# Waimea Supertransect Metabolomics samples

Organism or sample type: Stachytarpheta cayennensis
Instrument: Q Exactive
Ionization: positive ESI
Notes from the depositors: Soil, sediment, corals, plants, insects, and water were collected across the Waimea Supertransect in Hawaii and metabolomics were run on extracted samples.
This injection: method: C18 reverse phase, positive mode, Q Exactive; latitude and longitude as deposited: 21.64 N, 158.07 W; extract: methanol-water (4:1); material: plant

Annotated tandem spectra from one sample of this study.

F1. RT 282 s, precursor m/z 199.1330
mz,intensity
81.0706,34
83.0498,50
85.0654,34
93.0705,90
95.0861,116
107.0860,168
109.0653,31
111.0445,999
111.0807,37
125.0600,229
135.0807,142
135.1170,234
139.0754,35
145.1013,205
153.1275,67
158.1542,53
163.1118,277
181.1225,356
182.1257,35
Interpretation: Composition C11H19O3+; not identified further. (p = 1.00).
Fragment ions: 181.1225: C11H17O2+ (H2O lost); 163.1118: C11H15O+ (2 H2O lost); 153.1275: C10H17O+ (CH2O2 lost); 145.1013: C11H13+ (3 H2O lost); 135.1170: C10H15+ (CH2O2 + H2O lost); 135.0807: C9H11O+ (C2H8O2 lost); 125.0600: C7H9O2+ (C4H10O lost); 111.0445: C6H7O2+ (C5H12O lost); 107.0860: C8H11+ (C3H8O3 lost); 95.0861: C7H11+ (C4H8O3 lost); 93.0705: C7H9+ (C4H10O3 lost); 83.0498: C5H7O+ (C6H12O2 lost)

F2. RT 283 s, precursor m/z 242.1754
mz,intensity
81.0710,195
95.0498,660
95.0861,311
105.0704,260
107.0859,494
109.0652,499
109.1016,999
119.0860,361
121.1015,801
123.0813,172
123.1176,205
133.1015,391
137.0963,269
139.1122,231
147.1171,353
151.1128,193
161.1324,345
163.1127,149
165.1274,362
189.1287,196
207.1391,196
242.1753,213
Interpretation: C13H24NO3+; most likely C13H20O3 as [M+NH4]+. No structure assigned. (p = 0.99).
Fragment ions: 242.1753: C13H24NO3+ precursor; 207.1391: C13H19O2+ (H2O + NH3 lost); 189.1287: C13H17O+ (2 H2O + NH3 lost); 165.1274: C11H17O+ (C2H7NO2 lost); 163.1127: C11H15O+ (C2H9NO2 lost); 161.1324: C12H17+ (CH7NO3 lost); 151.1128: C10H15O+ (C3H9NO2 lost); 147.1171: C11H15+ (C2H9NO3 lost); 139.1122: C9H15O+ (C4H9NO2 lost); 137.0963: C9H13O+ (C4H11NO2 lost); 133.1015: C10H13+ (C3H11NO3 lost); 123.1176: C9H15+ (C4H9NO3 lost); 123.0813: C8H11O+ (C5H13NO2 lost); 121.1015: C9H13+ (C4H11NO3 lost); 119.0860: C9H11+ (C4H13NO3 lost); 109.1016: C8H13+ (C5H11NO3 lost); 109.0652: C7H9O+ (C6H15NO2 lost); 107.0859: C8H11+ (C5H13NO3 lost); 105.0704: C8H9+ (C5H15NO3 lost); 95.0861: C7H11+ (C6H13NO3 lost); 95.0498: C6H7O+ (C7H17NO2 lost); 81.0710: C6H9+ (C7H15NO3 lost)

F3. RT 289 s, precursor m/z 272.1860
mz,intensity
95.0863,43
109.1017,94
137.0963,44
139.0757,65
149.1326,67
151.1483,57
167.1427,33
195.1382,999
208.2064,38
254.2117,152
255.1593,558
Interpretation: Composition C14H26NO4+; not identified further. (p = 1.00).
Fragment ions: 255.1593: C14H23O4+ (NH3 lost); 195.1382: C12H19O2+ (C2H7NO2 lost); 151.1483: C11H19+ (C3H7NO4 lost); 149.1326: C11H17+ (C3H9NO4 lost); 139.0757: C8H11O2+ (C6H15NO2 lost); 137.0963: C9H13O+ (C5H13NO3 lost); 109.1017: C8H13+ (C6H13NO4 lost); 95.0863: C7H11+ (C7H15NO4 lost)

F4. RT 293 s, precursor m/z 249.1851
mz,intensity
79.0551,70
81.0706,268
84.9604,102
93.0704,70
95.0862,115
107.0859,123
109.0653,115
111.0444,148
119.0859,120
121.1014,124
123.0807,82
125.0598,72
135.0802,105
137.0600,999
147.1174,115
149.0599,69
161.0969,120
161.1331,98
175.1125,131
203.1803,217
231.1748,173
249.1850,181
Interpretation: Composition C16H25O2+; not identified further. (p = 0.99).
Fragment ions: 249.1850: C16H25O2+ precursor; 231.1748: C16H23O+ (H2O lost); 203.1803: C15H23+ (CH2O2 lost); 175.1125: C12H15O+ (C4H10O lost); 161.1331: C12H17+ (C4H8O2 lost); 161.0969: C11H13O+ (C5H12O lost); 149.0599: C9H9O2+ (C7H16 lost); 147.1174: C11H15+ (C5H10O2 lost); 137.0600: C8H9O2+ (C8H16 lost); 135.0802: C9H11O+ (C7H14O lost); 125.0598: C7H9O2+ (C9H16 lost); 123.0807: C8H11O+ (C8H14O lost); 121.1014: C9H13+ (C7H12O2 lost); 119.0859: C9H11+ (C7H14O2 lost); 111.0444: C6H7O2+ (C10H18 lost); 109.0653: C7H9O+ (C9H16O lost); 107.0859: C8H11+ (C8H14O2 lost); 95.0862: C7H11+ (C9H14O2 lost); 93.0704: C7H9+ (C9H16O2 lost); 81.0706: C6H9+ (C10H16O2 lost); 79.0551: C6H7+ (C10H18O2 lost)

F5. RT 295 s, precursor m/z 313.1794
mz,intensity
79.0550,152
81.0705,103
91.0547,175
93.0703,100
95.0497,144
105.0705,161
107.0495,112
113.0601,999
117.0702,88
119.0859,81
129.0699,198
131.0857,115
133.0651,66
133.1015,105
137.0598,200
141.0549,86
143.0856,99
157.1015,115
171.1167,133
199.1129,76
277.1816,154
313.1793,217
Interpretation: Composition C20H25O3+; not identified further. (p = 0.99).
Fragment ions: 313.1793: C20H25O3+ precursor; 199.1129: C14H15O+ (C6H10O2 lost); 171.1167: C13H15+ (C7H10O3 lost); 157.1015: C12H13+ (C8H12O3 lost); 143.0856: C11H11+ (C9H14O3 lost); 141.0549: C7H9O3+ (C13H16 lost); 137.0598: C8H9O2+ (C12H16O lost); 133.1015: C10H13+ (C10H12O3 lost); 133.0651: C9H9O+ (C11H16O2 lost); 131.0857: C10H11+ (C10H14O3 lost); 129.0699: C10H9+ (C10H16O3 lost); 119.0859: C9H11+ (C11H14O3 lost); 117.0702: C9H9+ (C11H16O3 lost); 113.0601: C6H9O2+; 107.0495: C7H7O+; 105.0705: C8H9+; 95.0497: C6H7O+; 93.0703: C7H9+; 91.0547: C7H7+; 81.0705: C6H9+; 79.0550: C6H7+

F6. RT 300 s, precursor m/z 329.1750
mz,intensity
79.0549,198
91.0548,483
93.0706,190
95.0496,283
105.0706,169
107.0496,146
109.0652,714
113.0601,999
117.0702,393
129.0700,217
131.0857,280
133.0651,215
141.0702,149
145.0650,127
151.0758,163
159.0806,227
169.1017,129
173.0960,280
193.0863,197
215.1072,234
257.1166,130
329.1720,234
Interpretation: C20H25O4+; most likely C20H24O4 as [M+H]+. No structure assigned. (p = 0.71).
Possible structures for C20H24O4 [M+H]+ (probability): Crocetin, CC(C=CC=C(C)C(=O)O)=CC=CC=C(C)C=CC=C(C)C(=O)O 0.14; something else 0.86
Fragment ions: 329.1720: C20H25O4+ precursor; 215.1072: C14H15O2+ (C6H10O2 lost); 193.0863: C11H13O3+ (C9H12O lost); 173.0960: C12H13O+ (C8H12O3 lost); 169.1017: C13H13+ (C7H12O4 lost); 159.0806: C11H11O+ (C9H14O3 lost); 151.0758: C9H11O2+ (C11H14O2 lost); 145.0650: C10H9O+ (C10H16O3 lost); 141.0702: C11H9+ (C9H16O4 lost); 133.0651: C9H9O+ (C11H16O3 lost); 131.0857: C10H11+ (C10H14O4 lost); 129.0700: C10H9+; 117.0702: C9H9+; 113.0601: C6H9O2+; 109.0652: C7H9O+; 107.0496: C7H7O+; 105.0706: C8H9+; 95.0496: C6H7O+; 93.0706: C7H9+; 91.0548: C7H7+; 79.0549: C6H7+

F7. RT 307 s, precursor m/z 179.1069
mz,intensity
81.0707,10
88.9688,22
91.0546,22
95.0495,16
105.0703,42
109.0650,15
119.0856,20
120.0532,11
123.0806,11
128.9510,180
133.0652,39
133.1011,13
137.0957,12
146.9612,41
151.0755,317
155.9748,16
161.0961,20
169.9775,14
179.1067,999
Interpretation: C11H15O2+; most likely C11H14O2 as [M+H]+. No structure assigned. (p = 0.93).
Fragment ions: 179.1067: C11H15O2+ precursor; 161.0961: C11H13O+ (H2O lost); 151.0755: C9H11O2+ (C2H4 lost); 133.0652: C9H9O+ (C2H6O lost); 119.0856: C9H11+ (C2H4O2 lost); 109.0650: C7H9O+ (C4H6O lost); 105.0703: C8H9+ (C3H6O2 lost); 95.0495: C6H7O+ (C5H8O lost); 91.0546: C7H7+ (C4H8O2 lost)

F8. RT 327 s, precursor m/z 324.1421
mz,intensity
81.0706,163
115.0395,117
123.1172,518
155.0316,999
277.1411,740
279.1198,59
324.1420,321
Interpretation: C14H23NNaO6+; most likely C14H23NO6 as [M+Na]+. No structure assigned. Class: Fatty Acyls. (p = 0.97).
Fragment ions: 324.1420: C14H23NNaO6+ precursor; 155.0316: C5H8NaO4+ (C9H15NO2 lost); 123.1172: C9H15+; 115.0395: C5H7O3+; 81.0706: C6H9+

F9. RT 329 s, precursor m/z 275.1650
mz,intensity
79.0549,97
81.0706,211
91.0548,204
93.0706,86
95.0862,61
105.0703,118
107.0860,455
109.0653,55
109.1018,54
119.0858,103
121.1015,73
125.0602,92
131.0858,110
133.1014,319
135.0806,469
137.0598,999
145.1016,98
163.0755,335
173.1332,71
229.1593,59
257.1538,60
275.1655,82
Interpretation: Composition C17H23O3+; not identified further. (p = 1.00).
Fragment ions: 275.1655: C17H23O3+ precursor; 257.1538: C17H21O2+ (H2O lost); 229.1593: C16H21O+ (CH2O2 lost); 173.1332: C13H17+ (C4H6O3 lost); 163.0755: C10H11O2+ (C7H12O lost); 145.1016: C11H13+ (C6H10O3 lost); 137.0598: C8H9O2+ (C9H14O lost); 135.0806: C9H11O+ (C8H12O2 lost); 133.1014: C10H13+ (C7H10O3 lost); 131.0858: C10H11+ (C7H12O3 lost); 125.0602: C7H9O2+ (C10H14O lost); 121.1015: C9H13+ (C8H10O3 lost); 119.0858: C9H11+ (C8H12O3 lost); 109.1018: C8H13+ (C9H10O3 lost); 109.0653: C7H9O+ (C10H14O2 lost); 107.0860: C8H11+ (C9H12O3 lost); 105.0703: C8H9+ (C9H14O3 lost); 95.0862: C7H11+ (C10H12O3 lost); 93.0706: C7H9+ (C10H14O3 lost); 91.0548: C7H7+ (C10H16O3 lost); 81.0706: C6H9+ (C11H14O3 lost); 79.0549: C6H7+ (C11H16O3 lost)

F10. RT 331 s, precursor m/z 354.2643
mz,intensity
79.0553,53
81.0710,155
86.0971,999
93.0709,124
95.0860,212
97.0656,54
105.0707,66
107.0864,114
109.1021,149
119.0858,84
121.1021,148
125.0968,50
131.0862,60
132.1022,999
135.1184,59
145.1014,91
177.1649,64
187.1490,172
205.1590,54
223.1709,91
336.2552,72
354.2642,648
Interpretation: Level 3: related to FA 13:1 amide of leucine, with +CO (+27.9949 Da). Formula C20H35NO4, [M+H]+. The link is tentative.
Fragment ions: 354.2642: C20H36NO4+ precursor; 223.1709: C14H23O2+ (C6H13NO2 lost); 205.1590: C14H21O+ (C6H15NO3 lost); 177.1649: C13H21+ (C7H15NO4 lost); 132.1022: C6H14NO2+; 125.0968: C8H13O+; 121.1021: C9H13+; 109.1021: C8H13+; 107.0864: C8H11+; 97.0656: C6H9O+; 95.0860: C7H11+; 93.0709: C7H9+; 86.0971: C5H12N+; 81.0710: C6H9+; 79.0553: C6H7+

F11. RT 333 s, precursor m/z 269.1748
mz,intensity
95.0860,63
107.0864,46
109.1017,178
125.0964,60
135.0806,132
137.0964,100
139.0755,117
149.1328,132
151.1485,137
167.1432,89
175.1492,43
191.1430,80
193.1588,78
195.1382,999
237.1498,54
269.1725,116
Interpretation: C15H25O4+; most likely C15H24O4 as [M+H]+. No structure assigned. (p = 0.91).
Fragment ions: 269.1725: C15H25O4+ precursor; 237.1498: C14H21O3+ (CH4O lost); 195.1382: C12H19O2+ (C3H6O2 lost); 193.1588: C13H21O+ (C2H4O3 lost); 191.1430: C13H19O+ (C2H6O3 lost); 175.1492: C13H19+ (C2H6O4 lost); 167.1432: C11H19O+ (C4H6O3 lost); 151.1485: C11H19+ (C4H6O4 lost); 149.1328: C11H17+ (C4H8O4 lost); 139.0755: C8H11O2+ (C7H14O2 lost); 137.0964: C9H13O+ (C6H12O3 lost); 135.0806: C9H11O+ (C6H14O3 lost); 125.0964: C8H13O+ (C7H12O3 lost); 109.1017: C8H13+ (C7H12O4 lost); 107.0864: C8H11+ (C7H14O4 lost); 95.0860: C7H11+ (C8H14O4 lost)

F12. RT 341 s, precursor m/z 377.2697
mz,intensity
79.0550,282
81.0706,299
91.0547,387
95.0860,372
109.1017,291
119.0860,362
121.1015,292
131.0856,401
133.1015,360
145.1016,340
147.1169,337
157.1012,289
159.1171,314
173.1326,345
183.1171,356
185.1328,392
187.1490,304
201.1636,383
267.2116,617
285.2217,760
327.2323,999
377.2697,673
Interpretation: Ion formula probably C23H37O4+. (p = 0.80).
Fragment ions: 377.2697: C23H37O4+ precursor; 327.2323: C22H31O2+ (CH6O2 lost); 285.2217: C20H29O+ (C3H8O3 lost); 267.2116: C20H27+ (C3H10O4 lost); 201.1636: C15H21+ (C8H16O4 lost); 187.1490: C14H19+ (C9H18O4 lost); 185.1328: C14H17+ (C9H20O4 lost); 183.1171: C14H15+ (C9H22O4 lost); 173.1326: C13H17+; 159.1171: C12H15+; 157.1012: C12H13+; 147.1169: C11H15+; 145.1016: C11H13+; 133.1015: C10H13+; 131.0856: C10H11+; 121.1015: C9H13+; 119.0860: C9H11+; 109.1017: C8H13+; 95.0860: C7H11+; 91.0547: C7H7+; 81.0706: C6H9+; 79.0550: C6H7+

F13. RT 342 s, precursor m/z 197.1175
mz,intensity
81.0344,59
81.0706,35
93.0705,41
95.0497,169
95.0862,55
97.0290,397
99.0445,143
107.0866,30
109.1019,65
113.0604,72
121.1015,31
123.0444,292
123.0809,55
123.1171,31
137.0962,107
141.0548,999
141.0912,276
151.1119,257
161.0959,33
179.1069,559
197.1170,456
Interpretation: Composition C11H17O3+; not identified further. (p = 1.00).
Fragment ions: 197.1170: C11H17O3+ precursor; 179.1069: C11H15O2+ (H2O lost); 151.1119: C10H15O+ (CH2O2 lost); 141.0912: C8H13O2+ (C3H4O lost); 141.0548: C7H9O3+ (C4H8 lost); 137.0962: C9H13O+ (C2H4O2 lost); 123.0809: C8H11O+ (C3H6O2 lost); 123.0444: C7H7O2+ (C4H10O lost); 113.0604: C6H9O2+ (C5H8O lost); 109.1019: C8H13+ (C3H4O3 lost); 99.0445: C5H7O2+ (C6H10O lost); 97.0290: C5H5O2+ (C6H12O lost); 95.0862: C7H11+ (C4H6O3 lost); 95.0497: C6H7O+ (C5H10O2 lost); 93.0705: C7H9+ (C4H8O3 lost); 81.0344: C5H5O+ (C6H12O2 lost)

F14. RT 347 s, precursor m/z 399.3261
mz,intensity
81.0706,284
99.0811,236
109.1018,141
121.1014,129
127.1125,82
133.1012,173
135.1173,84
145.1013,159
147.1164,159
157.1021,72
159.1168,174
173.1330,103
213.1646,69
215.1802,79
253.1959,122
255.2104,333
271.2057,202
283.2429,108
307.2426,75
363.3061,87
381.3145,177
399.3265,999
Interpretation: Composition C27H43O2+; not identified further. Class: Steroids and steroid derivatives. (p = 1.00).
Fragment ions: 399.3265: C27H43O2+ precursor; 363.3061: C27H39+ (2 H2O lost); 283.2429: C21H31+ (C6H12O2 lost); 271.2057: C19H27O+ (C8H16O lost); 255.2104: C19H27+ (C8H16O2 lost); 253.1959: C19H25+ (C8H18O2 lost); 215.1802: C16H23+ (C11H20O2 lost); 213.1646: C16H21+ (C11H22O2 lost); 173.1330: C13H17+; 159.1168: C12H15+; 157.1021: C12H13+; 147.1164: C11H15+; 145.1013: C11H13+; 135.1173: C10H15+; 133.1012: C10H13+; 127.1125: C8H15O+; 121.1014: C9H13+; 109.1018: C8H13+; 99.0811: C6H11O+; 81.0706: C6H9+

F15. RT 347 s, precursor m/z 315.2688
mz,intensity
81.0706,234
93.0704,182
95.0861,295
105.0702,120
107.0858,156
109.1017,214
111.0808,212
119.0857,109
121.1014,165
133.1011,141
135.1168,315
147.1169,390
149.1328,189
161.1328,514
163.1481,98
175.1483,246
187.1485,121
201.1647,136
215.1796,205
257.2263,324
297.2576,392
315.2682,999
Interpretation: Composition C22H35O+; not identified further. (p = 1.00).
Possible structures (probability): Ganaxolone, CC(=O)C1CCC2C3CCC4CC(C)(O)CCC4(C)C3CCC12C as [M+H-H2O]+ 0.22; CC(=O)C1CCC2C3CC=C4CC(C)CCC4(C)C3CCC12C as [M+H]+ 0.19; CC(=O)C1CCC2C1(C)CCC1C3(C)CCC(O)CC3CCC12C as [M+H-H2O]+ 0.07; CC=C1CCC2C3CCC4CC(C)(O)CCC4(C)C3CC(O)C12C as [M+H-H2O]+ 0.07; CC(CO)C1CCC2C3CC=C4CC(O)CCC4(C)C3CCC12C as [M+H-H2O]+ 0.07; something else 0.38
Fragment ions: 315.2682: C22H35O+ precursor; 297.2576: C22H33+ (H2O lost); 257.2263: C19H29+ (C3H6O lost); 215.1796: C16H23+ (C6H12O lost); 201.1647: C15H21+ (C7H14O lost); 187.1485: C14H19+ (C8H16O lost); 175.1483: C13H19+ (C9H16O lost); 163.1481: C12H19+ (C10H16O lost); 161.1328: C12H17+ (C10H18O lost); 149.1328: C11H17+ (C11H18O lost); 147.1169: C11H15+ (C11H20O lost); 135.1168: C10H15+ (C12H20O lost); 133.1011: C10H13+ (C12H22O lost); 121.1014: C9H13+ (C13H22O lost); 119.0857: C9H11+ (C13H24O lost); 111.0808: C7H11O+; 109.1017: C8H13+; 107.0858: C8H11+; 105.0702: C8H9+; 95.0861: C7H11+; 93.0704: C7H9+; 81.0706: C6H9+

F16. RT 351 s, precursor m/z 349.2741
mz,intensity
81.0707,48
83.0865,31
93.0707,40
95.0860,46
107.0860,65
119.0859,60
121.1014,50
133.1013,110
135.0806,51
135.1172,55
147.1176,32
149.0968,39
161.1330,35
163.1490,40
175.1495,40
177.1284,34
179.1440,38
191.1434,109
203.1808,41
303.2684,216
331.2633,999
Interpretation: Composition C22H37O3+; not identified further. (p = 1.00).
Fragment ions: 331.2633: C22H35O2+ (H2O lost); 303.2684: C21H35O+ (CH2O2 lost); 203.1808: C15H23+ (C7H14O3 lost); 191.1434: C13H19O+ (C9H18O2 lost); 135.1172: C10H15+; 135.0806: C9H11O+; 133.1013: C10H13+; 121.1014: C9H13+; 119.0859: C9H11+; 107.0860: C8H11+; 95.0860: C7H11+; 93.0707: C7H9+; 81.0707: C6H9+

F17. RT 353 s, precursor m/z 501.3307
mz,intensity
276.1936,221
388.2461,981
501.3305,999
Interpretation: Composition C27H46N2NaO5+; not identified further. (p = 0.92).
Fragment ions: 501.3305: C27H46N2NaO5+ precursor; 388.2461: C21H35NNaO4+ (C6H11NO lost); 276.1936: C15H27NNaO2+

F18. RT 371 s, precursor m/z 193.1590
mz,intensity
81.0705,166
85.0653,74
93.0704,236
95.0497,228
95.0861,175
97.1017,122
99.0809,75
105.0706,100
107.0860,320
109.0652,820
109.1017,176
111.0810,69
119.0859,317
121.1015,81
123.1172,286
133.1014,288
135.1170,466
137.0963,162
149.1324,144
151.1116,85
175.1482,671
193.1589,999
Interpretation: Composition C13H21O+; not identified further. (p = 1.00).
Possible structures for C13H20O [M+H]+ (probability): Ionone, CC(=O)C=CC1C(C)=CCCC1(C)C 0.39; pseudoionone, CC(=O)C=CC=C(C)CCC=C(C)C 0.10; 7-methyl-4-propan-2-yl-1,3,3a,4,5,7a-hexahydroinden-2-one, CC1=CCC(C(C)C)C2CC(=O)CC12 0.04; something else 0.47
Fragment ions: 193.1589: C13H21O+ precursor; 175.1482: C13H19+ (H2O lost); 151.1116: C10H15O+ (C3H6 lost); 149.1324: C11H17+ (C2H4O lost); 137.0963: C9H13O+ (C4H8 lost); 135.1170: C10H15+ (C3H6O lost); 133.1014: C10H13+ (C3H8O lost); 123.1172: C9H15+ (C4H6O lost); 121.1015: C9H13+ (C4H8O lost); 119.0859: C9H11+ (C4H10O lost); 111.0810: C7H11O+ (C6H10 lost); 109.1017: C8H13+ (C5H8O lost); 109.0652: C7H9O+ (C6H12 lost); 107.0860: C8H11+ (C5H10O lost); 105.0706: C8H9+ (C5H12O lost); 99.0809: C6H11O+ (C7H10 lost); 97.1017: C7H13+ (C6H8O lost); 95.0861: C7H11+ (C6H10O lost); 95.0497: C6H7O+ (C7H14 lost); 93.0704: C7H9+ (C6H12O lost); 85.0653: C5H9O+ (C8H12 lost); 81.0705: C6H9+ (C7H12O lost)

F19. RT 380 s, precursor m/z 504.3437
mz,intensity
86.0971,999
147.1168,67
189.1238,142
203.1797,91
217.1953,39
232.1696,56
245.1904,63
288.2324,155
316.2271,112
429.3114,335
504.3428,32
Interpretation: C28H46N3O5+; most likely C28H45N3O5 as [M+H]+. No structure assigned. Class: Peptidomimetics. (p = 0.95).
Possible structures for C28H45N3O5 [M+H]+ (probability): Antillatoxin, C=C1CC(O)=NC(C)C(=O)N(C)C(C(C)C)C(O)=NCC(=O)OC(C(C)=CC(C)=CC(C)(C)C)C1C 0.48; C=C1CC(=O)NC(C)C(=O)N(C)C(CCC)C(=O)NCC(=O)OC(C(C)=CC(C)=CC(C)(C)C)C1C 0.11; something else 0.41
Fragment ions: 504.3428: C28H46N3O5+ precursor; 429.3114: C26H41N2O3+ (C2H5NO2 lost); 316.2271: C20H30NO2+ (C8H16N2O3 lost); 288.2324: C19H30NO+; 245.1904: C17H25O+; 232.1696: C15H22NO+; 203.1797: C15H23+; 189.1238: C8H17N2O3+; 147.1168: C11H15+; 86.0971: C5H12N+

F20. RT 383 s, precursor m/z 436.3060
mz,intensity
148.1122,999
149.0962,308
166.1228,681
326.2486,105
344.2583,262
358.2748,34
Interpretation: Composition C25H42NO5+; not identified further. (p = 0.95).
Fragment ions: 344.2583: C22H34NO2+ (C3H8O3 lost); 326.2486: C22H32NO+ (C3H10O4 lost); 166.1228: C10H16NO+; 149.0962: C10H13O+; 148.1122: C10H14N+
